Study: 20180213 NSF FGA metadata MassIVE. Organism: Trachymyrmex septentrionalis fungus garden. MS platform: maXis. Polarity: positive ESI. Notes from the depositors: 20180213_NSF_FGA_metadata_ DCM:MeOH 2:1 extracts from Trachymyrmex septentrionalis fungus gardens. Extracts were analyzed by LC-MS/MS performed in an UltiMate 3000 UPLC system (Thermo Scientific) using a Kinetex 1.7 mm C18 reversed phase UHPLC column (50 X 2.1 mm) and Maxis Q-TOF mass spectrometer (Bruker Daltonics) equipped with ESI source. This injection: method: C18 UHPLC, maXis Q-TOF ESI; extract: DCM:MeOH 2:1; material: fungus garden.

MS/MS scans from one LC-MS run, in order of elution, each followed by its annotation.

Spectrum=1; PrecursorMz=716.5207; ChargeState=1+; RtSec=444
95.0829: 4; 135.1203: 6; 149.1309: 8 <C11H17+>; 164.0041: 8; 219.2063: 5
237.2292: 6; 265.2519: 15 <C18H33O+>; 280.2705: 7; 311.2626: 6; 339.2988: 5
550.4986: 9; 572.4731: 5; 575.5006: 100 <C37H67O4+ (C2H8NO4P lost)>; 576.5068: 47; 577.5112: 12
670.4533: 4; 713.4979: 4; 713.9433: 5
Result: [M+H]+ of PE 34:2, C39H74NO8P (rule-based lipid annotation). Sum composition; the individual chains are not resolved.

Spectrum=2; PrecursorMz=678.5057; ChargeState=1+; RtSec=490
109.0939: 23; 115.0870: 90; 116.0731: 31; 116.0890: 26; 175.1496: 24
225.2222: 55 <C15H29O+>; 237.2198: 23 <C16H29O+>; 347.3020: 25; 350.2757: 24; 365.3181: 38
367.3047: 25; 403.3232: 32; 535.4808: 42 <C31H68O4P+ (C5H5NO4 lost)>; 536.4778: 23 <C30H67NO4P+ (C6H6O4 lost)>; 537.4912: 100
538.4994: 91; 582.2653: 23; 675.3917: 27
Result: PE 31:0, C36H72NO8P, [M+H]+; phosphatidylethanolamine by its class-specific fragments.

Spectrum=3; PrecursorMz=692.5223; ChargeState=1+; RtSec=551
96.0893: 15; 137.1364: 12; 155.0112: 16; 156.1340: 10; 225.2206: 23 <C15H29O+>
237.2319: 11; 238.2217: 10; 239.2356: 11 <C16H31O+>; 268.2646: 12 <C17H34NO+>; 294.2766: 10 <C19H36NO+>
547.4729: 9 <C35H63O4+ (C2H12NO4P lost)>; 548.4750: 22 <C31H67NO4P+ (C6H8O4 lost)>; 549.4869: 75 <C35H65O4+ (C2H10NO4P lost)>; 550.4921: 28; 551.4979: 100
552.5069: 40; 553.5034: 13; 591.5351: 9
Result: Lipid: PE 32:0 (C37H74NO8P, [M+H]+). Sum composition; the individual chains are not resolved.

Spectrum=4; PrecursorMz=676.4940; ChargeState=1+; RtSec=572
97.1034: 13; 111.1180: 11; 115.0915: 14; 120.9628: 10; 137.1289: 9
139.1171: 9; 151.1524: 12; 225.2292: 17; 237.2173: 9; 262.1156: 11
280.2541: 9; 300.2666: 11 <C21H34N+>; 311.2646: 12; 535.3953: 26; 535.4706: 100 <C34H63O4+ (C2H8NO4P lost)>
536.4753: 40; 537.4113: 12; 537.4883: 19 <C34H65O4+ (C2H6NO4P lost)>
Result: PE 31:1, C36H70NO8P, [M+H]+; phosphatidylethanolamine by its class-specific fragments.

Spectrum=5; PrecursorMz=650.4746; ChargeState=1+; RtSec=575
95.0842: 8 <C7H11+>; 109.1075: 9; 192.1500: 5; 211.2050: 12 <C14H27O+>; 225.2128: 5
225.2278: 6; 236.1336: 9; 239.2378: 7 <C16H31O+>; 240.2405: 5; 254.2405: 6
264.1260: 24; 299.2545: 6; 299.2851: 6; 509.4541: 100 <C32H61O4+ (C2H8NO4P lost)>; 510.4543: 26
511.4583: 14; 549.5044: 6; 647.4330: 8
Result: Lipid: PE 29:0 (C34H68NO8P, [M+H]+). Sum composition; the individual chains are not resolved.

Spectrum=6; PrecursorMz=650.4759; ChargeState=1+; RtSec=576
95.0889: 6; 109.0970: 9; 111.1192: 5; 121.1021: 4 <C9H13+>; 137.1412: 5
197.1968: 4; 211.1994: 7; 225.2222: 29 <C15H29O+>; 254.2531: 5; 268.1967: 5
285.2524: 6; 299.2174: 5; 509.4529: 100 <C32H61O4+ (C2H8NO4P lost)>; 510.4683: 38; 511.4344: 5 <C31H59O5+ (C3H10NO3P lost)>
607.5737: 4; 647.4544: 8; 647.5120: 11
Result: [M+H]+ of PE 29:0, C34H68NO8P (rule-based lipid annotation).

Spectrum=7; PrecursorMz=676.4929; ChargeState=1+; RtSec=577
111.1217: 8; 115.0873: 4; 121.1036: 10; 123.1200: 8; 135.1131: 8
137.1344: 6; 151.1502: 8; 164.0058: 6; 219.2069: 6; 225.2161: 13
226.2283: 4; 237.2226: 13 <C16H29O+>; 280.2629: 13 <C18H34NO+>; 299.2524: 6; 311.2441: 5
535.4667: 100; 536.4783: 38 <C30H67NO4P+ (C6H4O4 lost)>; 537.4828: 10
Result: Fragments are those of a phosphatidylethanolamine. Mass fits PE 31:1, C36H70NO8P, as [M+H]+.

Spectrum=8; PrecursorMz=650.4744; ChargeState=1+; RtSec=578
97.1105: 4; 106.8923: 4; 109.1041: 8; 113.1344: 5; 123.1056: 5
207.1136: 4 <C9H20O3P+>; 211.2073: 7; 225.2154: 8; 254.2544: 7; 262.0989: 6
272.2374: 4 <C19H30N+>; 365.3669: 5; 509.2531: 4; 509.4567: 100 <C32H61O4+ (C2H8NO4P lost)>; 510.4553: 42
511.4681: 11 <C32H63O4+ (C2H6NO4P lost)>; 647.4592: 7; 648.4269: 4
Result: Fragments are those of a phosphatidylethanolamine. Mass fits PE 29:0, C34H68NO8P, as [M+H]+.

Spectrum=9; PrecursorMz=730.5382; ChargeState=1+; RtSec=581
137.1297: 6; 164.0081: 9; 265.2519: 7 <C18H33O+>; 294.2808: 6 <C19H36NO+>; 325.2750: 11 <C20H37O3+>
339.2763: 5; 340.2696: 6; 563.5052: 6; 565.4808: 6 <C35H65O5+ (C5H12NO3P lost)>; 586.4968: 8 <C34H69NO4P+ (C6H8O4 lost)>
587.4894: 5; 589.4055: 5; 589.5121: 100; 590.5238: 32 <C34H73NO4P+ (C6H4O4 lost)>; 591.5258: 14
727.4968: 18; 728.0095: 9; 728.5134: 9
Result: PE 35:2, C40H76NO8P, [M+H]+; phosphatidylethanolamine by its class-specific fragments. Sum composition; the individual chains are not resolved.

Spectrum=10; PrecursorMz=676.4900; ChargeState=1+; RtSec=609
95.0809: 9; 109.1036: 11; 125.1333: 8 <C9H17+>; 137.1353: 7; 149.1282: 8
204.1711: 9; 218.0975: 7 <C16H12N+>; 237.2133: 18; 239.2320: 9; 240.2293: 8
268.2565: 13; 311.2457: 17; 435.2055: 8; 535.4720: 100 <C34H63O4+ (C2H8NO4P lost)>; 536.4269: 9
536.4716: 33; 537.4827: 15; 564.4107: 10
Result: phosphatidylethanolamine; PE 31:1; C36H70NO8P; [M+H]+. Only the total of carbons and double bonds is known.

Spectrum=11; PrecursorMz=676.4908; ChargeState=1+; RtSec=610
114.0547: 8 <C5H8NO2+>; 123.1120: 9; 135.1150: 9; 150.1319: 9; 164.0219: 8
177.1721: 8; 225.2061: 14; 237.2367: 10; 261.2728: 8; 268.2787: 9
295.0985: 8; 312.2642: 10; 524.3433: 8; 535.4703: 100 <C34H63O4+ (C2H8NO4P lost)>; 536.4839: 32
537.4721: 11; 674.4702: 11; 674.5720: 14
Result: Fragments are those of a phosphatidylethanolamine. Mass fits PE 31:1, C36H70NO8P, as [M+H]+.

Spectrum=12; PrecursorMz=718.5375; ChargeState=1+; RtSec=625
95.0862: 14 <C7H11+>; 110.0798: 10; 121.1012: 15 <C9H13+>; 122.0989: 8; 150.1283: 9 <C10H16N+>
164.0073: 11; 401.1899: 16; 411.2627: 9; 495.2581: 35; 551.3248: 42
574.4737: 10; 577.5118: 100; 578.5172: 44; 579.5140: 14; 607.3857: 42
663.4378: 13; 677.4175: 8; 715.5076: 9
Result: Fragments are those of a phosphatidylethanolamine. Mass fits PE 34:1, C39H76NO8P, as [M+H]+. Only the total of carbons and double bonds is known.

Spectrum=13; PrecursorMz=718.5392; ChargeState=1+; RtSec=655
97.1030: 12; 109.0978: 19; 121.1006: 11 <C9H13+>; 125.1235: 11; 144.9188: 10
165.1843: 13; 167.9797: 13; 185.9891: 14; 194.9962: 15; 239.2336: 12
249.0332: 9; 308.2899: 12; 413.2076: 10; 545.3617: 10 <C29H54O7P+ (C10H23NO lost)>; 577.5106: 100
578.5182: 38; 580.5327: 13; 715.6850: 14
Result: The ion is C39H77NO8P+. Likely class: Glycerophospholipids.

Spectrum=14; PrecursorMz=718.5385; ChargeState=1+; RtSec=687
97.0596: 11; 136.1178: 9; 149.1296: 14; 159.0882: 9; 164.0116: 9
167.9884: 14; 195.0028: 15; 225.0963: 12; 254.2549: 9; 401.2081: 14
478.2303: 16; 577.5217: 100 <C37H69O4+ (C2H8NO4P lost)>; 577.5742: 14; 578.5181: 28; 579.5483: 17
603.4974: 9 <C38H67O5+ (CH10NO3P lost)>; 715.4800: 12; 716.5787: 9
Result: [M+H]+ of PE 34:1, C39H76NO8P (rule-based lipid annotation). Only the total of carbons and double bonds is known.

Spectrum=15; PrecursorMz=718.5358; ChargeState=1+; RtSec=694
95.0838: 23; 123.1192: 18; 135.1190: 25; 164.0136: 34; 167.9806: 23
191.1787: 21 <C14H23+>; 195.0062: 17; 199.1434: 15; 225.0905: 34 <C15H13O2+>; 226.0962: 19
239.0920: 17 <C12H15O5+>; 299.1866: 16 <C16H27O5+>; 523.4778: 16; 577.5142: 100 <C37H69O4+ (C2H8NO4P lost)>; 578.5259: 67 <C33H73NO4P+ (C6H4O4 lost)>
714.4703: 30; 715.4576: 53; 716.5392: 28
Result: Level 3: PE 34:1 | C39H76NO8P | [M+H]+. Sum composition; the individual chains are not resolved.

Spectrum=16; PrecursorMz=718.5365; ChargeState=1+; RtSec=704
109.0880: 16; 186.0218: 22; 265.2502: 14 <C18H33O+>; 310.9891: 18; 347.3018: 21
372.9851: 14; 399.1889: 14; 403.9501: 18; 507.2777: 14; 551.5512: 17
574.5056: 15; 577.5145: 100 <C37H69O4+ (C2H8NO4P lost)>; 577.5891: 14; 578.5320: 73; 645.5345: 15
677.2281: 15; 715.4884: 33; 716.4894: 14
Result: Level 3: PE 34:1 | C39H76NO8P | [M+H]+. Sum composition; the individual chains are not resolved.

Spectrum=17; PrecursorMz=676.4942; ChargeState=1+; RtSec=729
95.0870: 10; 97.1039: 4; 107.0772: 4; 115.0824: 3; 125.1293: 4
127.1177: 4; 137.1317: 9 <C10H17+>; 219.2105: 4; 220.2159: 4; 225.2154: 5
226.2238: 4; 237.2239: 5; 280.2635: 5 <C18H34NO+>; 311.2662: 3; 510.4496: 4
535.4741: 100 <C34H63O4+ (C2H8NO4P lost)>; 536.4799: 38; 537.4716: 18
Result: Likely formula C36H70NO8P ([M+H]+, ion C36H71NO8P+). Likely class: Glycerophospholipids.

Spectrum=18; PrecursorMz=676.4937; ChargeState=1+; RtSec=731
95.0916: 5; 107.0910: 5; 219.2139: 6; 237.2201: 8 <C16H29O+>; 294.2853: 4
299.2541: 6; 311.2533: 4; 535.4656: 100; 536.4769: 36 <C30H67NO4P+ (C6H4O4 lost)>; 537.4680: 13
Result: PE 31:1, C36H70NO8P, [M+H]+; phosphatidylethanolamine by its class-specific fragments. Sum composition; the individual chains are not resolved.

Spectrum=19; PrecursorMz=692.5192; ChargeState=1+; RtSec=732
95.0867: 10; 97.1002: 5 <C7H13+>; 125.1373: 11; 225.2249: 7; 233.2279: 6
239.2121: 5; 239.2426: 6; 282.2737: 10; 327.3000: 11; 352.8021: 5
416.2843: 6; 549.4294: 12 <C30H62O6P+ (C7H13NO2 lost)>; 549.4855: 20 <C35H65O4+ (C2H10NO4P lost)>; 550.4839: 21 <C34H64NO4+ (C3H11O4P lost)>; 551.5070: 100
552.4840: 22; 552.5098: 28; 553.5192: 8 <C35H69O4+ (C2H6NO4P lost)>
Result: PE 32:0, C37H74NO8P, [M+H]+; phosphatidylethanolamine by its class-specific fragments.
